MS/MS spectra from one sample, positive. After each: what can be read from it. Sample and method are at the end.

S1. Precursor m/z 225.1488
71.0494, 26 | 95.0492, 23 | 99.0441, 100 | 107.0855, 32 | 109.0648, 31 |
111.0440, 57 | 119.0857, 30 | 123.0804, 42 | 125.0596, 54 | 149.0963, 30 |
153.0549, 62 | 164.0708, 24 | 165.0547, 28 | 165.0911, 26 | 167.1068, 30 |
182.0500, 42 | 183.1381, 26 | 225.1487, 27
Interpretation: C13H21O3+; most likely C13H20O3 as [M+H]+. No structure assigned. RT = 1.8 min.
Peak assignments: 71.0494: C4H7O+; 95.0492: C6H7O+; 99.0441: C5H7O2+; 107.0855: C8H11+; 109.0648: C7H9O+; 111.0440: C6H7O2+; 119.0857: C9H11+; 123.0804: C8H11O+; 125.0596: C7H9O2+; 149.0963: C10H13O+ (C3H8O2 lost); 153.0549: C8H9O3+ (C5H12 lost); 165.0911: C10H13O2+ (C3H8O lost); 167.1068: C10H15O2+ (C3H6O lost); 183.1381: C11H19O2+ (C2H2O lost); 225.1487: C13H21O3+ precursor

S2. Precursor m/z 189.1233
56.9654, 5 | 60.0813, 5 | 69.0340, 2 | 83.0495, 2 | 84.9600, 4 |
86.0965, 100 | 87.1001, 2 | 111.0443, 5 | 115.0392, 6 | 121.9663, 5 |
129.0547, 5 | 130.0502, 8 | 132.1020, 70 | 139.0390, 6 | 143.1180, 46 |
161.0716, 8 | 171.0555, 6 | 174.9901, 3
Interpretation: C8H17N2O3+; most likely C8H16N2O3 as [M+H]+. No structure assigned. RT = 0.7 min.
Peak assignments: 60.0813: C3H10N+; 86.0965: C5H12N+; 111.0443: C6H7O2+ (C2H10N2O lost); 115.0392: C5H7O3+ (C3H10N2 lost); 129.0547: C6H9O3+ (C2H8N2 lost); 130.0502: C5H8NO3+ (C3H9N lost); 132.1020: C6H14NO2+ (C2H3NO lost); 143.1180: C7H15N2O+ (CH2O2 lost)
Chance of each structure for C8H16N2O3 [M+H]+: 0.15 Gly-Ile, CCC(C)C(NC(=O)CN)C(=O)O; 0.12 Gly-Leu, CC(C)CC(NC(=O)CN)C(=O)O; 0.73 something else

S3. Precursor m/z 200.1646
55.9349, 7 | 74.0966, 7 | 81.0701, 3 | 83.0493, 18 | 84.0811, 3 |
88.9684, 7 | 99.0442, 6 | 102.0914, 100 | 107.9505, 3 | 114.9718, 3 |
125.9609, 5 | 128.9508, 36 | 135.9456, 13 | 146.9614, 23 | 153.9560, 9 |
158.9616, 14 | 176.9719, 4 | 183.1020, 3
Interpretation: The ion is C11H22NO2+. RT = 1.4 min.
Peak assignments: 83.0493: C5H7O+; 99.0442: C5H7O2+

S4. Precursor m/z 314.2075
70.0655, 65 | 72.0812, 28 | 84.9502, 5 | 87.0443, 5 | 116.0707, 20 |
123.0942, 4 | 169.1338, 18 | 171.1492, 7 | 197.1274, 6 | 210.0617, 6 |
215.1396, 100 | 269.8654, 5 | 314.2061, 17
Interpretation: C15H28N3O4+; most likely C15H27N3O4 as [M+H]+. No structure assigned. RT = 1.1 min.
Peak assignments: 70.0655: C4H8N+; 72.0812: C4H10N+; 87.0443: C4H7O2+; 116.0707: C5H10NO2+; 169.1338: C9H17N2O+; 171.1492: C9H19N2O+; 215.1396: C10H19N2O3+ (C5H9NO lost); 314.2061: C15H28N3O4+ precursor
Chance of each structure for C15H27N3O4 [M+H]+: 0.22 Val-Pro-Val, CC(C)C(N)C(=O)N1CCCC1C(=O)NC(C(=O)O)C(C)C; 0.08 Pro-Val-Val, CC(C)C(NC(=O)C(NC(=O)C1CCCN1)C(C)C)C(=O)O; 0.06 Val-Val-Pro, CC(C)C(N)C(=O)NC(C(=O)N1CCCC1C(=O)O)C(C)C; 0.64 something else

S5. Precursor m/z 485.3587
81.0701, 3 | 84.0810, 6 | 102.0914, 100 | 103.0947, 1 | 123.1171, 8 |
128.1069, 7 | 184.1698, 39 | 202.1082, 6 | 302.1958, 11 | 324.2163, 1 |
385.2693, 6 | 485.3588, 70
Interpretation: C26H49N2O6+; most likely C26H48N2O6 as [M+H]+. No structure assigned. Likely class: Piperidines. RT = 1.7 min.
Peak assignments: 84.0810: C5H10N+; 102.0914: C5H12NO+; 123.1171: C9H15+; 128.1069: C7H14NO+; 184.1698: C11H22NO+; 202.1082: C9H16NO4+; 302.1958: C15H28NO5+; 385.2693: C20H37N2O5+; 485.3588: C26H49N2O6+ precursor
Chance of each structure for C26H48N2O6 [M+H]+: 0.49 CC1(C)CC(OC(=O)CCC(=O)OC2CC(C)(C)N(CCO)C(C)(C)C2)CC(C)(C)N1CCO; 0.05 CCON1C(C)(C)CC(OC(=O)CCC(=O)OC2CC(C)(C)N(OCC)C(C)(C)C2)CC1(C)C; 0.46 something else

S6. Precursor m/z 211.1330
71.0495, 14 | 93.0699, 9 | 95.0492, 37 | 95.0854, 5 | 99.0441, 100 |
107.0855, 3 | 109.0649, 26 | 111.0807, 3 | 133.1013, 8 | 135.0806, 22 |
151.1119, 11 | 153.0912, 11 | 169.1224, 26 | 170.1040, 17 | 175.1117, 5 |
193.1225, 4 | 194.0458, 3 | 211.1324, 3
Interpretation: The ion is C12H19O3+. RT = 1.8 min.
Peak assignments: 71.0495: C4H7O+; 93.0699: C7H9+; 95.0492: C6H7O+; 95.0854: C7H11+; 99.0441: C5H7O2+; 109.0649: C7H9O+; 133.1013: C10H13+ (C2H6O3 lost); 135.0806: C9H11O+ (C3H8O2 lost); 151.1119: C10H15O+ (C2H4O2 lost); 153.0912: C9H13O2+ (C3H6O lost); 169.1224: C10H17O2+ (C2H2O lost); 175.1117: C12H15O+ (2 H2O lost); 193.1225: C12H17O2+ (H2O lost); 211.1324: C12H19O3+ precursor

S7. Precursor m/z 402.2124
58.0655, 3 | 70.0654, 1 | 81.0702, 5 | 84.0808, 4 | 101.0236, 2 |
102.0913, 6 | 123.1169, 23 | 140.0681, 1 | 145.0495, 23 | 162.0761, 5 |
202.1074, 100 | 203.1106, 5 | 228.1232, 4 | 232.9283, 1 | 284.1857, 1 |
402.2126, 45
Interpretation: C19H32NO8+; most likely C19H31NO8 as [M+H]+. No structure assigned. Likely class: Carboxylic acids and derivatives. RT = 1.6 min.
Peak assignments: 81.0702: C6H9+; 102.0913: C5H12NO+; 123.1169: C9H15+; 145.0495: C6H9O4+; 162.0761: C6H12NO4+; 202.1074: C9H16NO4+; 228.1232: C11H18NO4+; 402.2126: C19H32NO8+ precursor
Chance of each structure for C19H31NO8 [M+H]+: 0.22 CC1(C)CC(OC(=O)CCC(=O)O)CC(C)(C)N1CCOC(=O)CCC(=O)O (in silico); 0.78 something else

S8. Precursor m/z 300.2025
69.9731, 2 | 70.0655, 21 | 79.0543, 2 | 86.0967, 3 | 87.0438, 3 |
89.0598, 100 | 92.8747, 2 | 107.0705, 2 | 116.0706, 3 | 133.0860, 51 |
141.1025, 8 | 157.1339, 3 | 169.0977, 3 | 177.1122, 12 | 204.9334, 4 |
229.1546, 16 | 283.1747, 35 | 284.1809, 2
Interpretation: The ion is C12H30NO7+. Likely class: Organooxygen compounds. RT = 1.4 min.
Peak assignments: 89.0598: C4H9O2+; 133.0860: C6H13O3+; 283.1747: C12H27O7+ (NH3 lost)

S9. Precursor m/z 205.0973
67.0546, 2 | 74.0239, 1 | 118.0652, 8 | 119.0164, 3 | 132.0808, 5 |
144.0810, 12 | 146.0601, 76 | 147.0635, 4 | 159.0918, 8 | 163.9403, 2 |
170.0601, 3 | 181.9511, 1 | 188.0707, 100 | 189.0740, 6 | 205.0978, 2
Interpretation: Neutral formula C11H12N2O2 ([M+H]+); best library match Tryptophan, SMILES OC(=O)C(N)Cc1c[nH]c2ccccc12. Could also be O=C(O)CNCc1c[nH]c2ccccc12. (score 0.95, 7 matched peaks). RT = 0.9 min.
Peak assignments: 74.0239: C2H4NO2+; 118.0652: C8H8N+ (C3H5NO2 lost); 132.0808: C9H10N+ (C2H3NO2 lost); 144.0810: C10H10N+ (CH3NO2 lost); 146.0601: C9H8NO+ (C2H5NO lost); 159.0918: C10H11N2+ (CH2O2 lost); 170.0601: C11H8NO+ (H2O + NH3 lost); 188.0707: C11H10NO2+ (NH3 lost); 205.0978: C11H13N2O2+ precursor

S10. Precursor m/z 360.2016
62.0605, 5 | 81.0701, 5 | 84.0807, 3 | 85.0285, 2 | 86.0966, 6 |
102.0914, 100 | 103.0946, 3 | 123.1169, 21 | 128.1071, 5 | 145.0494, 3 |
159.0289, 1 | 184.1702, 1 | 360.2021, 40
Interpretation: C17H30NO7+; most likely C17H29NO7 as [M+H]+. No structure assigned. RT = 1.3 min.
Peak assignments: 62.0605: C2H8NO+; 81.0701: C6H9+; 86.0966: C5H12N+; 102.0914: C5H12NO+; 123.1169: C9H15+; 128.1071: C7H14NO+; 360.2021: C17H30NO7+ precursor
Chance of each structure for C17H29NO7 [M+H]+: 0.13 CC1(C)CC(OC(=O)CC(CC(=O)O)C(=O)O)CC(C)(C)N1CCO (in silico); 0.87 something else

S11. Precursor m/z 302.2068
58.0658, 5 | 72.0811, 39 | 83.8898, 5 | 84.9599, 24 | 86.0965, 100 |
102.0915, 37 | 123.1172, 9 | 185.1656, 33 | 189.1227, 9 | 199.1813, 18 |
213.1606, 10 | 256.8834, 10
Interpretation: C14H28N3O4+; most likely C14H27N3O4 as [M+H]+. No structure assigned. RT = 1.1 min.
Peak assignments: 58.0658: C3H8N+; 72.0811: C4H10N+; 86.0965: C5H12N+; 102.0915: C5H12NO+; 123.1172: C9H15+; 185.1656: C10H21N2O+; 189.1227: C8H17N2O3+; 199.1813: C11H23N2O+; 213.1606: C11H21N2O2+ (C3H7NO2 lost)

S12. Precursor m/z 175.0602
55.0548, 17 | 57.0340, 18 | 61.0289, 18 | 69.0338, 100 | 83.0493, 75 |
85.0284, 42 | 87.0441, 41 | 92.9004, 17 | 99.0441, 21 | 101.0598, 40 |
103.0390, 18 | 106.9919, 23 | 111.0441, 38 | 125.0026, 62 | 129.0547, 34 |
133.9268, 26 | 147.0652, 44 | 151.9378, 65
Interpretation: The ion is C7H11O5+. RT = 0.7 min.
Peak assignments: 55.0548: C4H7+; 57.0340: C3H5O+; 61.0289: C2H5O2+; 69.0338: C4H5O+; 83.0493: C5H7O+ (C2H4O4 lost); 85.0284: C4H5O2+ (C3H6O3 lost); 87.0441: C4H7O2+ (C3H4O3 lost); 99.0441: C5H7O2+ (C2H4O3 lost); 101.0598: C5H9O2+ (C2H2O3 lost); 103.0390: C4H7O3+ (C3H4O2 lost); 111.0441: C6H7O2+ (CH2O2 + H2O lost); 129.0547: C6H9O3+ (CH2O2 lost); 147.0652: C6H11O4+ (CO lost)
Chance of each structure: 0.29 O=COC1COC2C(O)COC12 as [M+H]+; 0.06 O=COC(CO)C1OCC(O)C1O as [M+H-H2O]+; 0.03 [2-(3,4-dihydroxyoxolan-2-yl)-2-hydroxyethyl] formate, O=COCC(O)C1OCC(O)C1O as [M+H-H2O]+; 0.62 something else

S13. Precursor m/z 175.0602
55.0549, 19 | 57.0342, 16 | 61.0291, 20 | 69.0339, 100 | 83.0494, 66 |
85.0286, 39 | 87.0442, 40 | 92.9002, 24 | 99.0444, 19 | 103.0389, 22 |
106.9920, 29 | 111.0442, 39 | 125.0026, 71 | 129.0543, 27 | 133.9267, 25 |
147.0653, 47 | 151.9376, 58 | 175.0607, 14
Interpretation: The ion is C7H11O5+. RT = 1.0 min.
Peak assignments: 55.0549: C4H7+; 57.0342: C3H5O+; 61.0291: C2H5O2+; 69.0339: C4H5O+; 83.0494: C5H7O+ (C2H4O4 lost); 85.0286: C4H5O2+ (C3H6O3 lost); 87.0442: C4H7O2+ (C3H4O3 lost); 99.0444: C5H7O2+ (C2H4O3 lost); 103.0389: C4H7O3+ (C3H4O2 lost); 111.0442: C6H7O2+ (CH2O2 + H2O lost); 129.0543: C6H9O3+ (CH2O2 lost); 147.0653: C6H11O4+ (CO lost); 175.0607: C7H11O5+ precursor
Chance of each structure: 0.29 O=COC1COC2C(O)COC12 as [M+H]+; 0.06 O=COC(CO)C1OCC(O)C1O as [M+H-H2O]+; 0.03 [2-(3,4-dihydroxyoxolan-2-yl)-2-hydroxyethyl] formate, O=COCC(O)C1OCC(O)C1O as [M+H-H2O]+; 0.62 something else

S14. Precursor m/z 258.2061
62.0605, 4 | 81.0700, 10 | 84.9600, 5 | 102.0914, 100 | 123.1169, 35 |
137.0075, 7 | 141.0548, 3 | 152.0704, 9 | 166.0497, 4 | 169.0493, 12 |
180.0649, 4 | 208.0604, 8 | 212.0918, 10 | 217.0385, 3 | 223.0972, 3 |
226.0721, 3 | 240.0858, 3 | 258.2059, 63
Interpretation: The ion is C14H28NO3+. RT = 1.6 min.
Peak assignments: 81.0700: C6H9+; 102.0914: C5H12NO+; 123.1169: C9H15+; 258.2059: C14H28NO3+ precursor

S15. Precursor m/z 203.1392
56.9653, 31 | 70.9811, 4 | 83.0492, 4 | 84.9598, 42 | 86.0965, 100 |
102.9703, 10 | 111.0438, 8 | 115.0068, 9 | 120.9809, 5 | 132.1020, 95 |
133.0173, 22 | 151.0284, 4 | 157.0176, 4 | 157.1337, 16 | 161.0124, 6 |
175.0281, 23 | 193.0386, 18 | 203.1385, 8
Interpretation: C9H19N2O3+; most likely C9H18N2O3 as [M+H]+. No structure assigned. Likely class: Carboxylic acids and derivatives. RT = 0.6 min.
Peak assignments: 83.0492: C5H7O+; 86.0965: C5H12N+; 111.0438: C6H7O2+ (C3H12N2O lost); 132.1020: C6H14NO2+ (C3H5NO lost); 157.1337: C8H17N2O+ (CH2O2 lost); 203.1385: C9H19N2O3+ precursor
Chance of each structure for C9H18N2O3 [M+H]+: 0.35 Ala-Leu, CC(C)CC(NC(=O)C(C)N)C(=O)O; 0.35 Ala-Ile, CCC(C)C(NC(=O)C(C)N)C(=O)O; 0.30 something else

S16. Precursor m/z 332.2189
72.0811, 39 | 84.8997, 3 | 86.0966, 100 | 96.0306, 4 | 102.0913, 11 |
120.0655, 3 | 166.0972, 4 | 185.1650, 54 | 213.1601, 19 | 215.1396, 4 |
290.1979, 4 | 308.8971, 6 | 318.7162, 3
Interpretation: C15H30N3O5+; most likely C15H29N3O5 as [M+H]+. No structure assigned. RT = 0.7 min.
Peak assignments: 72.0811: C4H10N+; 86.0966: C5H12N+; 102.0913: C5H12NO+; 166.0972: C8H12N3O+; 185.1650: C10H21N2O+; 213.1601: C11H21N2O2+
Chance of each structure for C15H29N3O5 [M+H]+: 0.09 Leu-Val-Thr, CC(C)CC(N)C(=O)NC(C(=O)NC(C(=O)O)C(C)O)C(C)C; 0.03 Ile-Val-Thr, CCC(C)C(N)C(=O)NC(C(=O)NC(C(=O)O)C(C)O)C(C)C; 0.88 something else

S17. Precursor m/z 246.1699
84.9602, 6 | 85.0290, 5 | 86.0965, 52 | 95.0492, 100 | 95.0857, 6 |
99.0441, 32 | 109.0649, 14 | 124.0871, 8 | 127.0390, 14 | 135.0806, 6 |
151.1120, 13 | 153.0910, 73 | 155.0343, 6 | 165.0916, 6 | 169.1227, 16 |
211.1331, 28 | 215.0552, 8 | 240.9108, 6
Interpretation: The ion is C12H24NO4+. RT = 1.6 min.
Peak assignments: 85.0290: C4H5O2+; 95.0492: C6H7O+; 95.0857: C7H11+; 99.0441: C5H7O2+; 109.0649: C7H9O+; 127.0390: C6H7O3+; 135.0806: C9H11O+; 151.1120: C10H15O+ (C2H9NO3 lost); 153.0910: C9H13O2+ (C3H11NO2 lost); 165.0916: C10H13O2+ (C2H11NO2 lost); 169.1227: C10H17O2+ (C2H7NO2 lost); 211.1331: C12H19O3+ (H2O + NH3 lost)

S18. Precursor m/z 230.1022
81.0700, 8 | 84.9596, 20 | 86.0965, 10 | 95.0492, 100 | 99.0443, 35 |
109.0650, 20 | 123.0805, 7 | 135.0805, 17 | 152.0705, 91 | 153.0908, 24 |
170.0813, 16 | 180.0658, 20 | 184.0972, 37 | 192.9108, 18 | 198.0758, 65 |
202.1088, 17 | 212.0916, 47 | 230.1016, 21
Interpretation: C10H16NO5+; most likely C10H15NO5 as [M+H]+. No structure assigned. RT = 1.6 min.
Peak assignments: 81.0700: C6H9+; 86.0965: C5H12N+; 95.0492: C6H7O+; 99.0443: C5H7O2+; 109.0650: C7H9O+; 123.0805: C8H11O+; 135.0805: C9H11O+ (CH5NO4 lost); 152.0705: C8H10NO2+ (C2H6O3 lost); 153.0908: C9H13O2+ (CH3NO3 lost); 170.0813: C8H12NO3+ (C2H4O2 lost); 180.0658: C9H10NO3+ (CH6O2 lost); 184.0972: C9H14NO3+ (CH2O2 lost); 198.0758: C9H12NO4+ (CH4O lost); 212.0916: C10H14NO4+ (H2O lost); 230.1016: C10H16NO5+ precursor

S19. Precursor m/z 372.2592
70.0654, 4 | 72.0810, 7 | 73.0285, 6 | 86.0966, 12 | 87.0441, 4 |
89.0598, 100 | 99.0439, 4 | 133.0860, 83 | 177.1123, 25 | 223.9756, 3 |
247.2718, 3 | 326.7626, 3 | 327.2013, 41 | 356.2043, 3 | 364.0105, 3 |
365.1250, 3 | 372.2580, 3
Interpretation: C16H38NO8+; most likely C16H34O8 as [M+NH4]+. No structure assigned. Likely class: Organooxygen compounds. RT = 1.6 min.
Peak assignments: 73.0285: C3H5O2+; 87.0441: C4H7O2+; 89.0598: C4H9O2+; 133.0860: C6H13O3+; 177.1123: C8H17O4+; 327.2013: C14H31O8+ (C2H7N lost); 372.2580: C16H38NO8+ precursor
Chance of each structure for C16H34O8 [M+NH4]+: 0.20 CCOCCOCCOCCOCCOCCOCCOCCO; 0.80 something else

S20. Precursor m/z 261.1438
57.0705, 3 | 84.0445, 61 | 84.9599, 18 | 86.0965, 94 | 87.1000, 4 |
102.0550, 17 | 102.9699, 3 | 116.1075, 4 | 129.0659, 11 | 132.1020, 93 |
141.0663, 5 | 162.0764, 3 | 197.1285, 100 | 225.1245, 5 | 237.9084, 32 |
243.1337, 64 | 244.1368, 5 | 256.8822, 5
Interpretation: C11H21N2O5+; most likely C11H20N2O5 as [M+H]+. No structure assigned. Likely class: Carboxylic acids and derivatives. RT = 0.7 min.
Peak assignments: 84.0445: C4H6NO+; 86.0965: C5H12N+; 102.0550: C4H8NO2+; 129.0659: C5H9N2O2+; 132.1020: C6H14NO2+; 141.0663: C6H9N2O2+; 197.1285: C10H17N2O2+ (CH2O2 + H2O lost); 225.1245: C11H17N2O3+ (2 H2O lost); 243.1337: C11H19N2O4+ (H2O lost)
Chance of each structure for C11H20N2O5 [M+H]+: 0.43 glutamylisoleucine, CCC(C)C(NC(=O)C(N)CCC(=O)O)C(=O)O; 0.03 Glu-Leu, CC(C)CC(NC(=O)C(N)CCC(=O)O)C(=O)O; 0.03 gamma-Glu-Ile, CCC(C)C(NC(=O)CCC(N)C(=O)O)C(=O)O; 0.51 something else

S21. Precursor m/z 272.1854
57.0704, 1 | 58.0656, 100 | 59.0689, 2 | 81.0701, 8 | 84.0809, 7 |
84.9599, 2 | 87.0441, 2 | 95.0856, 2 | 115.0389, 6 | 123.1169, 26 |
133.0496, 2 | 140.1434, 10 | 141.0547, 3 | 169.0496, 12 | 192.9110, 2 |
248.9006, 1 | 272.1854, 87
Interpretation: C14H26NO4+; most likely C14H25NO4 as [M+H]+. No structure assigned. Likely class: Fatty Acyls. RT = 1.7 min.
Peak assignments: 58.0656: C3H8N+; 81.0701: C6H9+; 84.0809: C5H10N+; 115.0389: C5H7O3+; 123.1169: C9H15+; 140.1434: C9H18N+; 272.1854: C14H26NO4+ precursor
Chance of each structure for C14H25NO4 [M+H]+: 0.25 COC(=O)CCC(=O)OC1CC(C)(C)NC(C)(C)C1; 0.23 CC1(C)CC(OC(=O)CCCC(=O)O)CC(C)(C)N1; 0.04 CC(CC(=O)OC1CC(C)(C)NC(C)(C)C1)C(=O)O; 0.48 something else

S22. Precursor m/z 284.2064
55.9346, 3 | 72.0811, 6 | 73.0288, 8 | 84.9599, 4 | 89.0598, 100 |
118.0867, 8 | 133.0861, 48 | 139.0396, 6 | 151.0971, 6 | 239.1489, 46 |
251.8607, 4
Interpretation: C12H30NO6+; most likely C12H26O6 as [M+NH4]+. No structure assigned. Likely class: Organooxygen compounds. RT = 0.6 min.
Peak assignments: 73.0288: C3H5O2+; 89.0598: C4H9O2+; 133.0861: C6H13O3+; 151.0971: C6H15O4+; 239.1489: C10H23O6+ (C2H7N lost)
Chance of each structure for C12H26O6 [M+NH4]+: 0.54 3,6,9,12,15-Pentaoxaheptadecan-1-ol, CCOCCOCCOCCOCCOCCO; 0.46 something else

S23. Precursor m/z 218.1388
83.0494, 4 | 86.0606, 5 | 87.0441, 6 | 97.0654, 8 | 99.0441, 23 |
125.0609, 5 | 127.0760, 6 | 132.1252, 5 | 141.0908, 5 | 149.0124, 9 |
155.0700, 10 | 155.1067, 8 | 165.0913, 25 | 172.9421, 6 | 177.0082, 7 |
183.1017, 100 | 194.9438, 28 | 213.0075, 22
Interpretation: C10H20NO4+; most likely C10H16O4 as [M+NH4]+. No structure assigned. RT = 1.3 min.
Peak assignments: 83.0494: C5H7O+; 87.0441: C4H7O2+; 97.0654: C6H9O+; 99.0441: C5H7O2+; 127.0760: C7H11O2+ (C3H9NO2 lost); 141.0908: C8H13O2+ (C2H7NO2 lost); 155.0700: C8H11O3+ (C2H9NO lost); 155.1067: C9H15O2+ (CH5NO2 lost); 165.0913: C10H13O2+ (2 H2O + NH3 lost); 183.1017: C10H15O3+ (H2O + NH3 lost)
Chance of each structure for C10H16O4 [M+NH4]+: 0.34 6,9-dioxo-decanoic acid, CC(=O)CCC(=O)CCCCC(=O)O; 0.03 4-(2-methyloxan-2-yl)-4-oxobutanoic acid, CC1(C(=O)CCC(=O)O)CCCCO1; 0.63 something else

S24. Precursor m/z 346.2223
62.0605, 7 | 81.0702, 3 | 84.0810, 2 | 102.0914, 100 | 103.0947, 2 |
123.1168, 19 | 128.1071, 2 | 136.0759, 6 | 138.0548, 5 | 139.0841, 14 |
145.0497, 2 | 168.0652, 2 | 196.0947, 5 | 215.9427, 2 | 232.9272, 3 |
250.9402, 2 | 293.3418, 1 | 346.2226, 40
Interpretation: C17H32NO6+; most likely C17H31NO6 as [M+H]+. No structure assigned. RT = 1.0 min.
Peak assignments: 62.0605: C2H8NO+; 102.0914: C5H12NO+; 123.1168: C9H15+; 136.0759: C8H10NO+; 138.0548: C7H8NO2+; 346.2226: C17H32NO6+ precursor
Chance of each structure for C17H31NO6 [M+H]+: 0.16 CC1(C)CC(OC(=O)CCC(=O)OCCO)CC(C)(C)N1CCO (in silico); 0.05 CC1(C)CC(OCCOC(=O)CCC(=O)O)CC(C)(C)N1CCO (in silico); 0.79 something else

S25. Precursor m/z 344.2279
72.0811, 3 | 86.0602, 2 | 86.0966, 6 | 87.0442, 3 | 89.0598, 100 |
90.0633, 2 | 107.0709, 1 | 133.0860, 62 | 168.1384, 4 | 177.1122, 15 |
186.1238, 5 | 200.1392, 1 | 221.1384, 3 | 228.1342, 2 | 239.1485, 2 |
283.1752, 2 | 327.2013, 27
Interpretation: C14H30O8, seen as [M+NH4]+; assigned to heptaethylene glycol, OCCOCCOCCOCCOCCOCCOCCO. Likely class: Organooxygen compounds. RT = 1.6 min.
Peak assignments: 89.0598: C4H9O2+; 133.0860: C6H13O3+; 177.1122: C8H17O4+; 327.2013: C14H31O8+ (NH3 lost)
Chance of each structure for C14H30O8 [M+NH4]+: 0.95 heptaethylene glycol, OCCOCCOCCOCCOCCOCCOCCO; 0.05 something else

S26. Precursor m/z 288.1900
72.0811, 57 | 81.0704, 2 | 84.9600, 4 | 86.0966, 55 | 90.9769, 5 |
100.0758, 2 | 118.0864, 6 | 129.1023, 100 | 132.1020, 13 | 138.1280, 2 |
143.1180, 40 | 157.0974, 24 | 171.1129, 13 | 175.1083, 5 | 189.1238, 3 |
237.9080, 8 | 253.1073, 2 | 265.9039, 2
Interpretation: C13H26N3O4+; most likely C13H25N3O4 as [M+H]+. No structure assigned. Likely class: Carboxylic acids and derivatives. RT = 1.7 min.
Peak assignments: 72.0811: C4H10N+; 86.0966: C5H12N+; 118.0864: C5H12NO2+; 129.1023: C6H13N2O+; 132.1020: C6H14NO2+; 143.1180: C7H15N2O+; 157.0974: C7H13N2O2+; 171.1129: C8H15N2O2+; 175.1083: C7H15N2O3+
Chance of each structure for C13H25N3O4 [M+H]+: 0.32 Gly-Val-Leu, CC(C)CC(NC(=O)C(NC(=O)CN)C(C)C)C(=O)O; 0.07 Gly-Val-Ile, CCC(C)C(NC(=O)C(NC(=O)CN)C(C)C)C(=O)O; 0.61 something else

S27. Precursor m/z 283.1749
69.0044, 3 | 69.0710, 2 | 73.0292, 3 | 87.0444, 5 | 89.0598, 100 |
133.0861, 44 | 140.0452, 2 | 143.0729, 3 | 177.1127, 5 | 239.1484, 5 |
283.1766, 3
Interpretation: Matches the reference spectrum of Hexaethylene glycol. Formula C12H26O7, ion [M+H]+, structure OCCOCCOCCOCCOCCOCCO. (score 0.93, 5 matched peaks). RT = 1.5 min.
Peak assignments: 87.0444: C4H7O2+; 89.0598: C4H9O2+; 133.0861: C6H13O3+; 177.1127: C8H17O4+; 239.1484: C10H23O6+ (C2H4O lost); 283.1766: C12H27O7+ precursor

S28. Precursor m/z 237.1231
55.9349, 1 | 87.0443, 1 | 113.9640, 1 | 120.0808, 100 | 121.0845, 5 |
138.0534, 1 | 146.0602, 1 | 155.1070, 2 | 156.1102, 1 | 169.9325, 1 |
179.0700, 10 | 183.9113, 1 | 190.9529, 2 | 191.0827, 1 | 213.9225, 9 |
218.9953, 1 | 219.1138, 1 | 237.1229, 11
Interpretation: C12H17N2O3+; most likely C12H16N2O3 as [M+H]+. No structure assigned. Likely class: Carboxylic acids and derivatives. RT = 0.6 min.
Peak assignments: 120.0808: C8H10N+; 179.0700: C10H11O3+ (C2H6N2 lost); 237.1229: C12H17N2O3+ precursor

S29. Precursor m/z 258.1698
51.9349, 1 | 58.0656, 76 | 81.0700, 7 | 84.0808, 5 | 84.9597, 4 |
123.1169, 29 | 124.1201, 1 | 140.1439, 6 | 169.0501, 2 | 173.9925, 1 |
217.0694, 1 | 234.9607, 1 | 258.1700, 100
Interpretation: C13H24NO4+; most likely C13H23NO4 as [M+H]+. No structure assigned. RT = 0.9 min.
Peak assignments: 58.0656: C3H8N+; 81.0700: C6H9+; 84.0808: C5H10N+; 123.1169: C9H15+; 140.1439: C9H18N+; 258.1700: C13H24NO4+ precursor
Chance of each structure for C13H23NO4 [M+H]+: 0.39 4-oxo-4-(2,2,6,6-tetramethylpiperidin-4-yl)oxybutanoic acid, CC1(C)CC(OC(=O)CCC(=O)O)CC(C)(C)N1; 0.07 COC(=O)CC(=O)OC1CC(C)(C)NC(C)(C)C1; 0.54 something else

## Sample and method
Source given for the study: environmental samples
MS platform: Q Exactive
Preparation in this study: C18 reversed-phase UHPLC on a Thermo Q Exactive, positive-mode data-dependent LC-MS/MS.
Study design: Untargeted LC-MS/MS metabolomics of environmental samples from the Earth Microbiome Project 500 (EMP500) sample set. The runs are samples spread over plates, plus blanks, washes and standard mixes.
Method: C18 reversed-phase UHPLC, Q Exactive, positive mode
Dataset: EMP 500 Metabolomics
Repository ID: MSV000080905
